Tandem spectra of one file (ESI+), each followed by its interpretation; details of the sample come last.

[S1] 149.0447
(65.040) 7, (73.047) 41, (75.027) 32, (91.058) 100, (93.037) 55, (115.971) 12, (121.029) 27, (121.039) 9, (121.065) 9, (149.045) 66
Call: Unassigned. Retention 9.7 min.

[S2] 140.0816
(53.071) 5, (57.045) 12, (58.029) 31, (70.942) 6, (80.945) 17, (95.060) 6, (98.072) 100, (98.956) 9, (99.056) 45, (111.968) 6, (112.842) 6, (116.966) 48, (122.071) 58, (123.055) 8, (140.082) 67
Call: Ion formula C6H10N3O+; adduct and structure open. Retention 9.9 min.
Fragment ions: 57.045 = C2H5N2+ (C4H5NO lost); 58.029 = C2H4NO+ (C4H6N2 lost); 95.060 = C5H7N2+ (CH3NO lost); 98.072 = C4H8N3+ (C2H2O lost); 99.056 = C4H7N2O+ (C2H3N lost); 122.071 = C6H8N3+ (H2O lost); 123.055 = C6H7N2O+ (NH3 lost); 140.082 = C6H10N3O+ precursor

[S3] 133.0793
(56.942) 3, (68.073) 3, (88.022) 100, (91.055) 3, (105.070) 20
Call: C5H13N2S+; most likely C5H12N2S as [M+H]+. No structure assigned. Retention 10.0 min.
Fragment ions: 88.022 = C3H6NS+ (C2H7N lost)
Ranked candidates for C5H12N2S [M+H]+: Tetramethylthiourea, CN(C)C(=S)N(C)C (0.43); something else (0.57)

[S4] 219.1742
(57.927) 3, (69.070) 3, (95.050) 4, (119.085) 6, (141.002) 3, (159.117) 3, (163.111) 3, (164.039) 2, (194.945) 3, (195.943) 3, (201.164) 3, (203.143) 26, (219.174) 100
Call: Ion formula C15H23O+; adduct and structure open. Retention 9.6 min.
Fragment ions: 69.070 = C5H9+; 95.050 = C6H7O+; 119.085 = C9H11+; 159.117 = C12H15+ (C3H8O lost); 163.111 = C11H15O+ (C4H8 lost); 201.164 = C15H21+ (H2O lost); 203.143 = C14H19O+ (CH4 lost); 219.174 = C15H23O+ precursor

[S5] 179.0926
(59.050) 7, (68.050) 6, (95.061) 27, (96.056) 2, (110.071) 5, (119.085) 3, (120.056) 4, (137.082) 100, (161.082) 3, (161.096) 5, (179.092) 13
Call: Ion formula C8H11N4O+; adduct and structure open. Retention 9.9 min.
Fragment ions: 59.050 = C3H7O+; 68.050 = C4H6N+; 95.061 = C5H7N2+ (C3H4N2O lost); 110.071 = C5H8N3+ (C3H3NO lost); 137.082 = C6H9N4+ (C2H2O lost); 179.092 = C8H11N4O+ precursor

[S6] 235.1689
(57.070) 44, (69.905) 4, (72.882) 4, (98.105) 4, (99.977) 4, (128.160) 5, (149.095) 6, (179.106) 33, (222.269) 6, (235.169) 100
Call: C15H23O2+; most likely C15H22O2 as [M+H]+. No structure assigned. Retention 10.0 min.
Fragment ions: 57.070 = C4H9+; 179.106 = C11H15O2+ (C4H8 lost); 235.169 = C15H23O2+ precursor
Ranked candidates for C15H22O2 [M+H]+: 3,5-Ditert-butyl-4-hydroxybenzaldehyde, CC(C)(C)c1cc(C=O)cc(C(C)(C)C)c1O (0.47); 3,5-Di-tert-butylsalicylaldehyde, CC(C)(C)c1cc(C=O)c(O)c(C(C)(C)C)c1 (0.05); something else (0.48)

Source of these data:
Source: Streptomyces sp.
MS platform: Q Exactive HF
Title: Tuebingen Natural Product discover Class
Repository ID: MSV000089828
